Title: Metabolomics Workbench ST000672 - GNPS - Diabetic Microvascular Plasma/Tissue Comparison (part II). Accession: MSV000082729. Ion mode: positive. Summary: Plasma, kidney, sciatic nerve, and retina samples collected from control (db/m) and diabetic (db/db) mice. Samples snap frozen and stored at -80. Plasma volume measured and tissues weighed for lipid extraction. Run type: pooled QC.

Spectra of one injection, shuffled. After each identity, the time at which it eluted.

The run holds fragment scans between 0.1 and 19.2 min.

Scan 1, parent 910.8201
- 313.2512 [4] "C22H33O+"
- 563.5378 [100] "C37H71O3+"
- 565.5513 [13]
- 611.5377 [48] "C41H71O3+"
- 651.5312 [24]
- 893.7909 [53] "C59H105O5+ loss of NH3"
Scan 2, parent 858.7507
- 547.4698 [1] "C35H63O4+"
- 549.4856 [2] "C35H65O4+"
- 559.4670 [8]
- 561.4872 [17] "C36H65O4+"
- 563.5012 [10] "C36H67O4+"
- 571.4760 [2] "C37H63O4+"
- 573.4839 [10]
- 575.5000 [7] "C37H67O4+"
- 577.5168 [2] "C37H69O4+"
- 585.4846 [8] "C38H65O4+"
- 587.5029 [5] "C38H67O4+"
- 589.5206 [3] "C38H69O4+"
- 599.5018 [6] "C39H67O4+"
- 601.5173 [12] "C39H69O4+"
- 823.7105 [1]
- 840.8128 [2]
- 841.7208 [11]
- 858.7512 [100] "C54H100NO6+ (precursor)"
Scan 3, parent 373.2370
- 123.1164 [4] "C9H15+"
- 151.0747 [4] "C9H11O2+"
- 154.0639 [6]
- 163.1534 [4]
- 169.0833 [5]
- 195.1015 [4] "C11H15O3+ loss of C12H18O"
- 197.0809 [80] "C10H13O4+ loss of C13H20"
- 205.0876 [4]
- 211.0973 [5] "C11H15O4+ loss of C12H18"
- 231.1012 [4] "C14H15O3+ loss of C9H18O"
- 233.1157 [7]
- 237.1130 [24] "C13H17O4+ loss of C10H16"
- 295.1992 [4]
- 323.2053 [11]
- 327.2331 [8] "C22H31O2+ loss of CH2O2"
- 341.2104 [13] "C22H29O3+ loss of CH4O"
- 355.2276 [16] "C23H31O3+ loss of H2O"
- 373.2374 [100] "C23H33O4+ (precursor)"
Scan 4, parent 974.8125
- 88.1138 [3]
- 116.1434 [1] "C7H18N+"
- 311.2391 [1] "C22H31O+"
- 627.5352 [1] "C41H71O4+"
- 629.5482 [19] "C41H73O4+"
- 631.5587 [1]
- 651.5357 [4] "C43H71O4+"
- 653.5493 [2] "C43H73O4+"
- 673.5181 [5] "C45H69O4+"
- 869.8508 [1]
- 957.7889 [4] "C63H105O6+ loss of NH3"
- 974.8153 [100] "C63H108NO6+ (precursor)"
Scan 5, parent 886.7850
- 563.5034 [2] "C36H67O4+"
- 573.4854 [2] "C37H65O4+"
- 575.5015 [2] "C37H67O4+"
- 577.5186 [1] "C37H69O4+"
- 587.5005 [18] "C38H67O4+"
- 589.5161 [28] "C38H69O4+"
- 591.5318 [4] "C38H71O4+"
- 599.5005 [11] "C39H67O4+"
- 601.5157 [15] "C39H69O4+"
- 603.5311 [3] "C39H71O4+"
- 612.6121 [1] "C42H78NO+"
- 613.5155 [4] "C40H69O4+"
- 615.5331 [2] "C40H71O4+"
- 851.7393 [1]
- 868.8405 [7]
- 869.7532 [11]
- 886.7792 [100] "C56H104NO6+ (precursor)"
Scan 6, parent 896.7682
- 313.2597 [4]
- 337.2726 [2] "C21H37O3+"
- 339.2881 [3] "C21H39O3+"
- 549.4842 [14]
- 551.4955 [5]
- 573.4836 [5]
- 575.5001 [22] "C37H67O4+"
- 577.5157 [3] "C37H69O4+"
- 597.4843 [32] "C39H65O4+"
- 599.4987 [54]
- 601.5146 [31]
- 603.5298 [4]
- 623.4998 [21] "C41H67O4+"
- 625.5150 [16]
- 651.5322 [3] "C43H71O4+"
- 861.7263 [5]
- 879.7373 [45]
- 896.7618 [100] "C57H102NO6+ (precursor)"
Scan 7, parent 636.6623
- 85.1030 [2]
- 184.0750 [1]
- 265.2598 [1]
- 268.2994 [19] "C18H38N+"
- 286.3109 [3] "C18H40NO+"
- 296.3155 [1]
- 368.3895 [8] "C24H50NO+"
- 479.4834 [1] "C32H63O2+ loss of C10H23N"
- 535.5480 [2] "C36H71O2+ loss of C6H15N"
- 601.4925 [1]
- 601.5254 [2]
- 618.6552 [26] "C42H84NO+ loss of H2O"
- 619.5999 [1]
- 619.6453 [16]
- 634.6507 [2]
- 636.6674 [100] "C42H86NO2+ (precursor)"
Scan 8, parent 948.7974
- 295.2403 [1] "C22H31+"
- 313.2513 [4] "C22H33O+"
- 337.2734 [1] "C21H37O3+"
- 339.2881 [2] "C21H39O3+"
- 599.4969 [2]
- 601.5164 [25] "C39H69O4+"
- 603.5300 [7]
- 649.5158 [26] "C43H69O4+"
- 651.5311 [24] "C43H71O4+"
- 913.7584 [1]
- 931.7684 [22]
- 948.7946 [100] "C61H106NO6+ (precursor)"
Scan 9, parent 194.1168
- 58.0705 [8]
- 77.0541 [3]
- 107.0498 [17] "C7H7O+ loss of C4H9NO"
- 107.0629 [4]
- 135.0450 [64] "C8H7O2+ loss of C3H9N"
- 177.0753 [3]
- 194.1167 [100] "C11H16NO2+ (precursor)"
Scan 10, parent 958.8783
- 573.4868 [5] "C37H65O4+"
- 575.5025 [7] "C37H67O4+"
- 601.5179 [18] "C39H69O4+"
- 603.5334 [4] "C39H71O4+"
- 629.5491 [3] "C41H73O4+"
- 631.5637 [2] "C41H75O4+"
- 633.5805 [1] "C41H77O4+"
- 657.5806 [3] "C43H77O4+"
- 659.5958 [22] "C43H79O4+"
- 661.6113 [27] "C43H81O4+"
- 685.6111 [7] "C45H81O4+"
- 687.6279 [7] "C45H83O4+"
- 941.8467 [6]
- 958.8762 [100] "C61H116NO6+ (precursor)"
Scan 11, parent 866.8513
- 537.5255 [14] "C35H69O3+"
- 565.5554 [26] "C37H73O3+"
- 579.5332 [57]
- 593.5862 [100] "C39H77O3+"
- 607.5704 [7]
- 621.6209 [5] "C41H81O3+"
- 849.8239 [9] "C55H109O5+ loss of NH3"
Scan 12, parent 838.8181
- 184.0740 [5]
- 537.5219 [21] "C35H69O3+"
- 551.5042 [11]
- 565.5532 [100] "C37H73O3+"
- 579.5290 [11]
- 592.6730 [5] "C41H86N+"
- 655.6190 [16]
- 761.4987 [9]
- 773.5502 [7]
- 779.6094 [38]
- 821.7875 [14]
- 838.8128 [70]
Scan 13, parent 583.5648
- 313.2763 [88]
- 565.5534 [100] "C37H73O3+ loss of H2O"
Scan 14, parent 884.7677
- 262.2549 [1] "C18H32N+"
- 537.4877 [2] "C34H65O4+"
- 551.5014 [2] "C35H67O4+"
- 563.4996 [4]
- 575.5060 [2] "C37H67O4+"
- 585.4848 [4] "C38H65O4+"
- 587.5021 [9] "C38H67O4+"
- 589.5168 [3] "C38H69O4+"
- 597.4868 [3] "C39H65O4+"
- 599.5032 [4] "C39H67O4+"
- 601.5192 [3] "C39H69O4+"
- 611.5007 [7] "C40H67O4+"
- 613.5158 [1] "C40H69O4+"
- 625.5172 [3] "C41H69O4+"
- 866.8245 [16]
- 867.7343 [11]
- 877.7192 [3]
- 884.7629 [100] "C56H102NO6+ (precursor)"
Scan 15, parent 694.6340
- 313.2695 [6]
- 339.2921 [5]
- 365.2997 [6]
- 369.3334 [5]
- 395.3546 [6] "C25H47O3+"
- 397.3678 [5] "C25H49O3+"
- 423.3792 [5]
- 579.5324 [100] "C37H71O4+ loss of C6H13NO"
- 659.5964 [76] "C43H79O4+ loss of H2O + NH3"
- 694.6370 [34] "C43H84NO5+ (precursor)"
Scan 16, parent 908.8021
- 311.2376 [8] "C22H31O+"
- 563.5381 [100] "C37H71O3+"
- 609.5226 [33] "C41H69O3+"
- 649.5184 [15]
- 891.7773 [25] "C59H103O5+ loss of NH3"
Scan 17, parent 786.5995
- 184.0735 [15] "C5H15NO4P+"
- 645.4776 [2]
- 786.5966 [100] "C44H85NO8P+ (precursor)"
Scan 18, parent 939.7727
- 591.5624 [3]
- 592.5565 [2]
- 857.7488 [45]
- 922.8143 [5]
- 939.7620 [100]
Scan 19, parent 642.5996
- 313.2733 [25] "C19H37O3+"
- 341.3044 [30] "C21H41O3+"
- 369.3386 [28] "C23H45O3+"
- 607.5657 [100] "C39H75O4+ loss of H2O + NH3"
- 625.5747 [4] "C39H77O5+ loss of NH3"
- 642.6057 [40] "C39H80NO5+ (precursor)"
Scan 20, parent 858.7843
- 287.2338 [9]
- 509.4843 [24]
- 537.5242 [100] "C35H69O3+"
- 559.5092 [34] "C37H67O3+"
- 561.5192 [60]
- 563.5375 [58] "C37H71O3+"
- 571.4859 [8]
- 573.4984 [8]
- 575.4993 [26]
- 585.5240 [66] "C39H69O3+"
- 587.5369 [13] "C39H71O3+"
- 589.5686 [6]
- 599.5022 [33]
- 600.5067 [15]
- 601.5183 [44] "C39H69O4+"
- 603.5430 [8]
- 613.5536 [17] "C41H73O3+"
- 841.7569 [70]
Scan 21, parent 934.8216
- 100.1125 [28]
- 589.5522 [100] "C39H73O3+"
- 634.5748 [4] "C40H76NO4+"
- 635.5427 [5] "C43H71O3+"
- 637.5494 [15]
- 647.5034 [12]
- 649.5126 [20]
- 917.7911 [25] "C61H105O5+ loss of NH3"

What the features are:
1 (910.8201): Tentative composition C59H108NO5+. RT = 10.7 min
2 (858.7507): The ion is C54H100NO6+. Likely class: Glycerolipids. RT = 10.1 min
3 (373.2370): The ion is C23H33O4+. RT = 9.5 min
4 (974.8125): Formula only (level 4): ion C63H108NO6+; adduct uncertain. RT = 10.4 min
5 (886.7850): The ion is best explained as C56H104NO6+. RT = 10.3 min
6 (896.7682): Precursor ion composition C57H102NO6+; no structure assigned. RT = 10.1 min
7 (636.6623): C42H86NO2+; most likely C42H85NO2 as [M+H]+. No structure assigned. RT = 9.3 min.
Candidates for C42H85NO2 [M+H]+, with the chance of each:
0.52 N-[(2S,3R)-3-hydroxyoctadecan-2-yl]tetracosanamide, CCCCCCCCCCCCCCCCCCCCCCCC(=O)NC(C)C(O)CCCCCCCCCCCCCCC
0.05 N-(1-hydroxyoctadecan-2-yl)tetracosanamide, CCCCCCCCCCCCCCCCCCCCCCCC(=O)NC(CO)CCCCCCCCCCCCCCCC
0.43 something else
8 (948.7974): Formula only (level 4): ion C61H106NO6+; adduct uncertain. RT = 10.2 min
9 (194.1168): The ion is C11H16NO2+. RT = 18.0 min
10 (958.8783): The ion is C61H116NO6+. Likely class: Glycerolipids. RT = 11.1 min
11 (866.8513): Tentative composition C55H112NO5+. RT = 11.4 min
12 (838.8181): Tentative composition C53H108NO5+. RT = 11.2 min
13 (583.5648): The ion is C37H75O4+. Likely class: Glycerolipids. RT = 8.8 min
14 (884.7677): Formula only (level 4): ion C56H102NO6+; adduct uncertain. RT = 10.2 min
15 (694.6340): C43H84NO5+; most likely C43H80O5 as [M+NH4]+. No structure assigned. Likely class: Glycerolipids. RT = 8.9 min
16 (908.8021): C59H106NO5+; most likely C59H102O5 as [M+NH4]+. No structure assigned. Likely class: Glycerolipids. RT = 10.6 min
17 (786.5995): The ion is C44H85NO8P+. Likely class: Glycerophospholipids. RT = 13.7 min
18 (939.7727): Tentative composition C61H104NaO5+. RT = 10.7 min
19 (642.5996): diacylglycerol; DG 36:0; C39H76O5; [M+NH4]+. RT = 8.7 min
20 (858.7843): The ion is C55H104NO5+. Likely class: Glycerolipids. RT = 10.6 min
21 (934.8216): The ion is C61H108NO5+. Likely class: Glycerolipids. RT = 10.7 min
